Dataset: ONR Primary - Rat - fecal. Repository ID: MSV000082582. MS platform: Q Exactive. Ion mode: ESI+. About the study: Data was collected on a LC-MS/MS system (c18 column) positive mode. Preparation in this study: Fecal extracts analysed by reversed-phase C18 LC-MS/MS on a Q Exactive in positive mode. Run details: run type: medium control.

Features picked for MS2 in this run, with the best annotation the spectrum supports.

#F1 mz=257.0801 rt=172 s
229.0858[100][C14H13O3+ (loss of CO)] 163.0389[77][C9H7O3+ (loss of C6H6O)] 257.0805[50][precursor] 230.0890[7] 135.0440[5][C8H7O2+ (loss of C7H6O2)] 164.0420[4] 211.0755[2]
Annotation?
Composition C15H13O4+; not identified further. Confidence 1.00.

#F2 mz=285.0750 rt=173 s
229.0858[100][C14H13O3+ (loss of C2O2)] 163.0389[71][C9H7O3+ (loss of C7H6O2)] 257.0805[67][C15H13O4+ (loss of CO)] 285.0754[58][precursor] 230.0887[6] 167.0336[5][C8H7O4+ (loss of C8H6O)] 258.0836[4] 164.0425[4] 261.1002[4] 211.0749[3][C14H11O2+ (loss of C2H2O3)] 241.0865[3][C15H13O3+ (loss of CO2)] 135.0441[3] 213.0916[3] 239.0696[2][C15H11O3+ (loss of CH2O2)] 253.0860[2] 183.0290[2]
What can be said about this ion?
C16H12O5, [M+H]+: Prunetin or an isomer (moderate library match). c1oc2cc(OC)cc(O)c2c(=O)c1-c1ccc(O)cc1. (Isoflavonoids)

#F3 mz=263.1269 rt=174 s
107.0491[100][C7H7O+ (loss of C8H12O3)] 135.0804[38][C9H11O+ (loss of C6H8O3)] 245.1170[17][C15H17O3+ (loss of H2O)] 203.1067[16][C13H15O2+ (loss of C2H4O2)] 187.1116[14][C13H15O+ (loss of C2H4O3)] 263.1266[13][precursor] 199.1115[9][C14H15O+ (loss of CH2O2 + H2O)] 217.1221[9][C14H17O2+ (loss of CH2O2)] 215.1067[9][C14H15O2+ (loss of CH4O2)] 79.0544[8][C6H7+ (loss of C9H12O4)] 227.1064[6][C15H15O2+ (loss of 2 H2O)] 233.1171[5][C14H17O3+ (loss of CH2O)] 119.0855[4][C9H11+ (loss of C6H8O4)] 53.0391[4] 108.0526[4] 159.0808[4] 159.1168[3] 171.1164[3] 107.0856[3] 111.0439[3] 147.0803[3] 173.0961[3] 97.0649[3] 95.0492[3] 133.1010[3] 131.0859[2] 145.1013[2] 175.0751[2]
What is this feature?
Composition C15H19O4+; not identified further. Confidence 1.00.

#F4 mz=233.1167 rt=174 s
135.0804[100][C9H11O+ (loss of C5H6O2)] 187.1117[50][C13H15O+ (loss of CH2O2)] 233.1170[36][precursor] 215.1067[30][C14H15O2+ (loss of H2O)] 173.0957[28][C12H13O+ (loss of C2H4O2)] 159.1169[24][C12H15+ (loss of C2H2O3)] 145.0646[11][C10H9O+ (loss of C4H8O2)] 145.1010[10][C11H13+ (loss of C3H4O3)] 175.0753[8][C11H11O2+ (loss of C3H6O)] 131.0852[8][C10H11+ (loss of C4H6O3)] 169.1011[7][C13H13+ (loss of CH2O2 + H2O)] 117.0698[5][C9H9+ (loss of C5H8O3)] 105.0700[5][C8H9+ (loss of C6H8O3)] 107.0492[5][C7H7O+ (loss of C7H10O2)] 171.1172[5][C13H15+ (loss of CH2O3)] 156.0934[5] 119.0854[4][C9H11+ (loss of C5H6O3)] 187.0753[4][C12H11O2+ (loss of C2H6O)] 205.0865[4][C12H13O3+ (loss of C2H4)] 129.0547[4][C6H9O3+ (loss of C8H8)] 159.0805[4][C11H11O+ (loss of C3H6O2)] 136.0838[4] 201.0533[4] 69.0337[3] 215.0704[3] 118.0862[3] 121.0650[3] 171.0802[3]
Identity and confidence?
Composition C14H17O3+; not identified further. Confidence 1.00.

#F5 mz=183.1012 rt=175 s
137.0960[100][C9H13O+ (loss of CH2O2)] 165.0909[96][C10H13O2+ (loss of H2O)] 109.1011[28][C8H13+ (loss of C2H2O3)] 123.0439[16][C7H7O2+ (loss of C3H8O)] 95.0491[10][C6H7O+ (loss of C4H8O2)] 155.0701[6][C8H11O3+ (loss of C2H4)] 113.9635[6] 139.0753[6][C8H11O2+ (loss of C2H4O)] 183.1010[6][precursor] 138.0992[5] 166.0941[5] 123.0801[4][C8H11O+ (loss of C2H4O2)] 140.0467[4] 72.9373[3] 131.9742[3] 119.0854[3] 67.0544[3] 81.0699[3] 159.9689[2] 93.0699[2]
Best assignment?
Ion C10H15O3+, likely [M+H]+ of C10H14O3; structure open. Confidence 0.93.

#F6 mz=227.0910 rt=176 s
167.0705[100][C9H11O3+ (loss of C2H4O2)] 209.1530[92] 181.0490[88][C9H9O4+ (loss of C2H6O)] 97.0646[76][C6H9O+ (loss of C5H6O4)] 155.0705[75][C8H11O3+ (loss of C3H4O2)] 81.0699[66][C6H9+ (loss of C5H6O5)] 71.0494[62][C4H7O+ (loss of C7H8O4)] 209.0808[55][C11H13O4+ (loss of H2O)] 107.0855[55][C8H11+ (loss of C3H4O5)] 79.0544[49][C6H7+ (loss of C5H8O5)] 69.0702[43][C5H9+ (loss of C6H6O5)] 121.1014[43][C9H13+ (loss of C2H2O5)] 177.0547[42][C10H9O3+ (loss of CH6O2)] 140.0468[38][C7H8O3+•] 73.0286[38][C3H5O2+ (loss of C8H10O3)] 55.0547[38][C4H7+ (loss of C7H8O5)] 93.0700[38][C7H9+ (loss of C4H6O5)] 139.1118[35][C9H15O+ (loss of C2O4)] 57.0339[35][C3H5O+ (loss of C8H10O4)] 149.0599[34][C9H9O2+ (loss of C2H6O3)] 125.0962[34][C8H13O+ (loss of C3H2O4)] 95.0856[33][C7H11+ (loss of C4H4O5)] 209.1169[19] 121.0645[18][C8H9O+ (loss of C3H6O4)] 153.0915[17][C9H13O2+ (loss of C2H2O3)] 111.0803[17][C7H11O+ (loss of C4H4O4)] 109.1009[16][C8H13+ (loss of C3H2O5)] 145.1019[15]
Annotation?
Ion C11H15O5+, likely [M+H]+ of C11H14O5; structure open. Confidence 0.98.
Candidates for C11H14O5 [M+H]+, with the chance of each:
0.06 COc1cc(C(=O)CCO)cc(OC)c1O
0.04 3-hydroxy-1-(2-hydroxy-4,6-dimethoxyphenyl)propan-1-one, COc1cc(O)c(C(=O)CCO)c(OC)c1
0.04 3-hydroxy-1-(2-hydroxy-4,5-dimethoxyphenyl)propan-1-one, COc1cc(O)c(C(=O)CCO)cc1OC
0.86 not listed

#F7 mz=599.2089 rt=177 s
205.0470[100][C9H10NaO4+] 599.2114[16][precursor] 249.1117[12][C14H17O4+] 219.0632[5][C10H12NaO4+] 206.0505[4] 250.1161[3]
Identity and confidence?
Ion C29H36NaO12+, likely [M+Na]+ of C29H36O12; structure open. Confidence 0.99.

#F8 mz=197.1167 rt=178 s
179.1066[100][C11H15O2+ (loss of H2O)] 197.1170[85][precursor] 135.1167[50][C10H15+ (loss of CH2O3)] 137.0596[40][C8H9O2+ (loss of C3H8O)] 107.0854[35][C8H11+ (loss of C3H6O3)] 91.0542[33][C7H7+ (loss of C4H10O3)] 133.1011[32][C10H13+ (loss of CH2O2 + H2O)] 161.0960[29][C11H13O+ (loss of 2 H2O)] 109.0648[18][C7H9O+ (loss of C4H8O2)] 165.0546[17] 93.0698[13][C7H9+ (loss of C4H8O3)] 105.0696[7][C8H9+ (loss of C3H8O3)] 151.1118[7][C10H15O+ (loss of CH2O2)] 81.0700[7][C6H9+ (loss of C5H8O3)] 137.0959[6][C9H13O+ (loss of C2H4O2)] 123.0439[5][C7H7O2+ (loss of C4H10O)] 67.0545[5] 79.0544[5][C6H7+ (loss of C5H10O3)] 133.0287[5] 109.1012[5][C8H13+ (loss of C3H4O3)] 155.0701[5] 71.0130[5] 121.0646[5][C8H9O+ (loss of C3H8O2)] 95.0491[5][C6H7O+ (loss of C5H10O2)] 119.0856[5][C9H11+ (loss of C2H6O3)] 180.1098[4] 81.0337[4] 179.0708[4]
Which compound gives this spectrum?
Neutral formula C11H16O3 ([M+H]+); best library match Loliolide, SMILES CC1(C)CC(O)CC2(C)OC(=O)C=C12. A positional isomer or stereoisomer could give the same spectrum. (Benzofurans)

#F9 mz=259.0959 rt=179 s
83.0492[100][C5H7O+ (loss of C10H8O3)] 131.0491[43][C9H7O+ (loss of C6H8O3)] 91.0542[11][C7H7+ (loss of C8H8O4)] 171.0804[10][C12H11O+ (loss of C3H4O3)] 111.0440[10][C6H7O2+ (loss of C9H8O2)] 55.0547[8][C4H7+] 149.0233[7][C8H5O3+ (loss of C7H10O)] 259.0956[5][precursor] 231.0643[5][C13H11O4+ (loss of C2H4)] 103.0542[4][C8H7+ (loss of C7H8O4)] 199.0755[4][C13H11O2+ (loss of C2H4O2)] 213.0915[3] 143.0852[3] 84.0526[3] 129.0547[2] 55.0183[2]
Annotation?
Composition C15H15O4+; not identified further. Confidence 1.00.

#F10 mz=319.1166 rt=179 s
177.0545[100][C10H9O3+ (loss of C7H10O3)] 151.0389[71][C8H7O3+ (loss of C9H12O3)] 149.0597[40][C9H9O2+ (loss of C8H10O4)] 273.1114[10][C16H17O4+ (loss of CH2O2)] 319.1163[10][precursor] 277.1402[7] 241.0857[6][C15H13O3+ (loss of C2H6O3)] 301.1066[6][C17H17O5+ (loss of H2O)] 137.0596[5][C8H9O2+ (loss of C9H10O4)] 178.0583[4] 151.0749[3] 181.0646[3] 213.0900[2]
Which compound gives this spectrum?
Ion C17H19O6+, likely [M+H]+ of C17H18O6; structure open. Confidence 1.00.
Candidates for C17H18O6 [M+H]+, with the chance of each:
0.36 COc1cc(C(=O)C(CO)c2ccc(O)c(OC)c2)ccc1O
0.18 Erone, COc1cc(C(=O)C(CO)Oc2ccccc2OC)ccc1O
0.07 COc1ccc(C(=O)C(O)Cc2ccc(O)c(OC)c2)c(O)c1
0.04 COc1ccc(O)c(C(=O)C(CO)c2ccc(OC)c(O)c2)c1
0.35 not listed

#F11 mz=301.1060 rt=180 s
177.0545[100][C10H9O3+ (loss of C7H8O2)] 149.0597[38][C9H9O2+ (loss of C8H8O3)] 301.1057[23][precursor] 151.0389[20][C8H7O3+ (loss of C9H10O2)] 137.0597[9][C8H9O2+ (loss of C9H8O3)] 241.0854[6][C15H13O3+ (loss of C2H4O2)] 181.0643[5][C13H9O+ (loss of C4H8O4)] 273.1120[5][C16H17O4+ (loss of CO)] 178.0579[4] 121.0644[4][C8H9O+ (loss of C9H8O4)] 213.0902[4] 269.0804[4] 283.0960[3] 107.0490[3] 209.0598[3] 183.0287[3] 225.0909[2] 197.0955[2] 153.0545[2] 195.0804[2] 161.0598[2]
Which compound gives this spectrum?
Composition C17H17O5+; not identified further. Confidence 1.00.

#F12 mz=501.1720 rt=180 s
501.1727[100][precursor] 205.0467[59][C9H10NaO4+] 304.0907[40][C14H17NaO6+•] 163.0394[6][C9H7O3+] 346.7774[4] 427.4047[4] 56.0173[3]
Which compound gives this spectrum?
Ion C24H30NaO10+, likely [M+Na]+ of C24H30O10; structure open. Confidence 0.92.
